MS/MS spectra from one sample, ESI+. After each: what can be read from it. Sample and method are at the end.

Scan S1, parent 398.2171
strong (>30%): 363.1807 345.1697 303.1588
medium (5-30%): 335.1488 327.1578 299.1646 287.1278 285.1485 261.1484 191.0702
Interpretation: Likely formula C20H28O7 ([M+NH4]+, ion C20H32NO7+). Confidence 0.98. Eluted at 354 s.

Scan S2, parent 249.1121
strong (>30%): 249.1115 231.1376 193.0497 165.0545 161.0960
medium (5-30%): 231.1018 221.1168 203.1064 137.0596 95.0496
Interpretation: Composition C14H17O4+; not identified further. Confidence 0.99. Eluted at 356 s.

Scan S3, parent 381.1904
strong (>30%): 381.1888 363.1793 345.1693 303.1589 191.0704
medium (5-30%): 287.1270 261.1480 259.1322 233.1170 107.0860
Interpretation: Likely formula C20H28O7 ([M+H]+, ion C20H29O7+). Confidence 0.97. Eluted at 357 s.

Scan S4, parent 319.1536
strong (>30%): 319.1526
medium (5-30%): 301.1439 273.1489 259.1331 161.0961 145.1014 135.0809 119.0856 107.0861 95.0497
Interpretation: Composition C18H23O5+; not identified further. Confidence 0.99. Eluted at 357 s.

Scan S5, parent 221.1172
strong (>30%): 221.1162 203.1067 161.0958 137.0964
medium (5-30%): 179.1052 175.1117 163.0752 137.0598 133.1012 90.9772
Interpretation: Composition C13H17O3+; not identified further. Confidence 1.00. Eluted at 357 s.

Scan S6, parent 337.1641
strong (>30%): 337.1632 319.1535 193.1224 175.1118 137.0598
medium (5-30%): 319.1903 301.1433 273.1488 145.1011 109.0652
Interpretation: Likely formula C18H24O6 ([M+H]+, ion C18H25O6+). Confidence 0.76. Eluted at 357 s.

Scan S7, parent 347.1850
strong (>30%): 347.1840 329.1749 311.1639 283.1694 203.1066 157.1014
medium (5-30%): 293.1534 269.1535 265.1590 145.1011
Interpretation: Composition C20H27O5+; not identified further. Confidence 1.00. Eluted at 358 s.

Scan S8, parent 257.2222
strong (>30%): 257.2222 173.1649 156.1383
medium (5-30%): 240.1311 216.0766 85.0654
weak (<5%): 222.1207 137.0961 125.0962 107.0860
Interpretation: Likely formula C14H28N2O2 ([M+H]+, ion C14H29N2O2+). Confidence 0.95. Eluted at 358 s.
Ranked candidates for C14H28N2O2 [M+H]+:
3-methyl-N-[4-(3-methylbutanoylamino)butyl]butanamide, CC(C)CC(=O)NCCCCNC(=O)CC(C)C: 10%
none of these: 90%

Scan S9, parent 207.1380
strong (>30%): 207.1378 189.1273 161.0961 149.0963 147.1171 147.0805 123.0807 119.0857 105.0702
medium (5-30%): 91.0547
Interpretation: Composition C13H19O2+; not identified further. Confidence 1.00. Eluted at 358 s.

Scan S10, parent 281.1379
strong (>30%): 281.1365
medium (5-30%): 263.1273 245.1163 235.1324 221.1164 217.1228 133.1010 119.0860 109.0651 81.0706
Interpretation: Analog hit: Dihydroartemisinin | CC1CCC2C(C)C(O)OC3OC4(C)CCC1C32OO4 | [M+H-H2O]+ | delta +13.9793 | +O -H2. 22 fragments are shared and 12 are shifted. Ion formula C15H21O5+. Treat the relationship as a lead only. Eluted at 358 s.

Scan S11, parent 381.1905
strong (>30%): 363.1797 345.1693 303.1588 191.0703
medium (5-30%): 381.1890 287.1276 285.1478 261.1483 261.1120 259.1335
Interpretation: Likely formula C20H28O7 ([M+H]+, ion C20H29O7+). Confidence 0.97. Eluted at 363 s.

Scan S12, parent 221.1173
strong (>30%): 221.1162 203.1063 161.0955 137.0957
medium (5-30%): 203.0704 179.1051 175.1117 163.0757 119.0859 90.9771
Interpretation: Composition C13H17O3+; not identified further. Confidence 1.00. Eluted at 363 s.

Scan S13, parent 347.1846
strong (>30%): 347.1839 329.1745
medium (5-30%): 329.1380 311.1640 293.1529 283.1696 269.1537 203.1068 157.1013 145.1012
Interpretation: Composition C20H27O5+; not identified further. Confidence 1.00. Eluted at 364 s.

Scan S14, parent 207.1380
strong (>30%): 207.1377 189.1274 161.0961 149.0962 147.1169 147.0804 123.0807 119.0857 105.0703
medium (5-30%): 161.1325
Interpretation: Composition C13H19O2+; not identified further. Confidence 1.00. Eluted at 366 s.

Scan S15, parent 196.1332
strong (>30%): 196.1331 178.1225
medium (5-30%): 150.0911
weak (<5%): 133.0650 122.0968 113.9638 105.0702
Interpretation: Composition C11H18NO2+; not identified further. Confidence 1.00. Eluted at 366 s.

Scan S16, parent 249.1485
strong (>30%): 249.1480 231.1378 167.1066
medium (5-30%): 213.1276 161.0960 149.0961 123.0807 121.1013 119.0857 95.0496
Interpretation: Likely formula C15H20O3 ([M+H]+, ion C15H21O3+). Confidence 0.80. Eluted at 366 s.

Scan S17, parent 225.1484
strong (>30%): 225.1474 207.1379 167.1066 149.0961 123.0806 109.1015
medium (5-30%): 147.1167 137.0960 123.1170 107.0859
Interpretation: Likely formula C13H20O3 ([M+H]+, ion C13H21O3+). Confidence 0.85. Eluted at 367 s.

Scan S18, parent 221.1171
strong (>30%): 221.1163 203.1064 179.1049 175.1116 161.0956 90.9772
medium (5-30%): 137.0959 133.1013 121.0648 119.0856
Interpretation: Composition C13H17O3+; not identified further. Confidence 1.00. Eluted at 369 s.

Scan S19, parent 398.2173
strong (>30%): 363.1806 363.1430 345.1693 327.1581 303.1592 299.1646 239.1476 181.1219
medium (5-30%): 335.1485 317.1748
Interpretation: Likely formula C20H28O7 ([M+NH4]+, ion C20H32NO7+). Confidence 0.96. Eluted at 369 s.

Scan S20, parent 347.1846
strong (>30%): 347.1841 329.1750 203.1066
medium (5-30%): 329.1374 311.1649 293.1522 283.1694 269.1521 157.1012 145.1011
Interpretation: Composition C20H27O5+; not identified further. Confidence 1.00. Eluted at 370 s.

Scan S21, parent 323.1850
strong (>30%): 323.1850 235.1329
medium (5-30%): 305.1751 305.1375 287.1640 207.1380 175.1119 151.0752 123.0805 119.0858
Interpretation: Composition C18H27O5+; not identified further. Confidence 1.00. Eluted at 371 s.

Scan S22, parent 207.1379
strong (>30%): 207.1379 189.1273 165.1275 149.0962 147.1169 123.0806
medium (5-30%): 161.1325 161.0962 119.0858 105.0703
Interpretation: Composition C13H19O2+; not identified further. Confidence 1.00. Eluted at 371 s.

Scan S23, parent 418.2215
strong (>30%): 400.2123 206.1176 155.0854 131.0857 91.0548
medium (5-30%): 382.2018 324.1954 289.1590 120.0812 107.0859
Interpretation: Composition C23H32NO6+; not identified further. Confidence 0.99. Eluted at 373 s.

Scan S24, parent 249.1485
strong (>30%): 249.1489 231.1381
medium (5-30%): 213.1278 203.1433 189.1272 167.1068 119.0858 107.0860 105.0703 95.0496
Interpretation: Composition C15H21O3+; not identified further. Likely class: Prenol lipids. Confidence 1.00. Eluted at 373 s.

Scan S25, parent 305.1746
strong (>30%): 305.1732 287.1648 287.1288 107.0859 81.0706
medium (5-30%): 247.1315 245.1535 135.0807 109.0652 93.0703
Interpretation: Composition C18H25O4+; not identified further. Confidence 1.00. Eluted at 374 s.

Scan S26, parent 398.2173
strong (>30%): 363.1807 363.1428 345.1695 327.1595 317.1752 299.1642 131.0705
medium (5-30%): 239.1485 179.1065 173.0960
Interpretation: Likely formula C20H28O7 ([M+NH4]+, ion C20H32NO7+). Confidence 0.97. Eluted at 375 s.

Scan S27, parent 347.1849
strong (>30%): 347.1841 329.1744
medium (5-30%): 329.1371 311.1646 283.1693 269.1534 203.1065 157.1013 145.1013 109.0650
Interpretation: Composition C20H27O5+; not identified further. Confidence 1.00. Eluted at 376 s.

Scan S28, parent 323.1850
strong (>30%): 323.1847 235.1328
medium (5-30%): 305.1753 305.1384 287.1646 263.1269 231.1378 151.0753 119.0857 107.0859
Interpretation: Composition C18H27O5+; not identified further. Confidence 1.00. Eluted at 376 s.

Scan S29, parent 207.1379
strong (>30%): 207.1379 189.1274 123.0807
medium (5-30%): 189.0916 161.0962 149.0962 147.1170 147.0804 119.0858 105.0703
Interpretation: Composition C13H19O2+; not identified further. Confidence 1.00. Eluted at 378 s.

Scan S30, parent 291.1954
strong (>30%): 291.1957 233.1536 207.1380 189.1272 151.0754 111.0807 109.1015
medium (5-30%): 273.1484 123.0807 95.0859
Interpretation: Composition C18H27O3+; not identified further. Confidence 0.99. Eluted at 379 s.

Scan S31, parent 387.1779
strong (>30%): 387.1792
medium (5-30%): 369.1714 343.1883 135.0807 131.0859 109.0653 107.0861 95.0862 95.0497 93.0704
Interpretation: Likely formula C20H28O6 ([M+Na]+, ion C20H28NaO6+). Confidence 0.93. Eluted at 379 s.

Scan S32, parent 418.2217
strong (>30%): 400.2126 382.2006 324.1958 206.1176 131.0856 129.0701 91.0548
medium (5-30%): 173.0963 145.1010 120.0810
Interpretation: Composition C23H32NO6+; not identified further. Confidence 0.99. Eluted at 380 s.

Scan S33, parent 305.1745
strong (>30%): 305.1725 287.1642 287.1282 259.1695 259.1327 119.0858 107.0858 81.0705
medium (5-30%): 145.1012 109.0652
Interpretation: Composition C18H25O4+; not identified further. Confidence 1.00. Eluted at 381 s.

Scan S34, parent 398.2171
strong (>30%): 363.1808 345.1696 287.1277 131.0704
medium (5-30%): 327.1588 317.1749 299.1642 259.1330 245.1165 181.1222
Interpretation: Likely formula C20H28O7 ([M+NH4]+, ion C20H32NO7+). Confidence 0.99. Eluted at 381 s.

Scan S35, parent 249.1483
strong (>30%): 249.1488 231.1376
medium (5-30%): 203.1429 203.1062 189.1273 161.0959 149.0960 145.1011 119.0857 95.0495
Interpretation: Composition C15H21O3+; not identified further. Confidence 1.00. Eluted at 382 s.
Ranked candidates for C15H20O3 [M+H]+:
parthenolide, C=C1C(=O)OC2C1CCC(C)=CCCC1(C)OC21: 44%
Glechomafuran, Cc1coc2c1CC1OC1(C)CCC1OC1(C)C2: 3%
none of these: 53%

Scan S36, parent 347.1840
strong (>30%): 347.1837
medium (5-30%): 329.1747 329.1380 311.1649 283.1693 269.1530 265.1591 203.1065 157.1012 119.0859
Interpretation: Composition C20H27O5+; not identified further. Confidence 1.00. Eluted at 382 s.

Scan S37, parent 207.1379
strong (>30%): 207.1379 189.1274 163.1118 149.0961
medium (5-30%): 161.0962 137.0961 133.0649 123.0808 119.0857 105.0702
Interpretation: Composition C13H19O2+; not identified further. Confidence 1.00. Eluted at 383 s.

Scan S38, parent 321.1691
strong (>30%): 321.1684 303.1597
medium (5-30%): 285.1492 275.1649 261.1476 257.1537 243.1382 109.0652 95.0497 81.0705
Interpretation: Composition C18H25O5+; not identified further. Confidence 0.99. Eluted at 383 s.

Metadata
Source given for the study: environmental samples
Acquired on: Q Exactive
Run details: method: IODA acquisition, positive mode; material: seawater dissolved organic matter
Study: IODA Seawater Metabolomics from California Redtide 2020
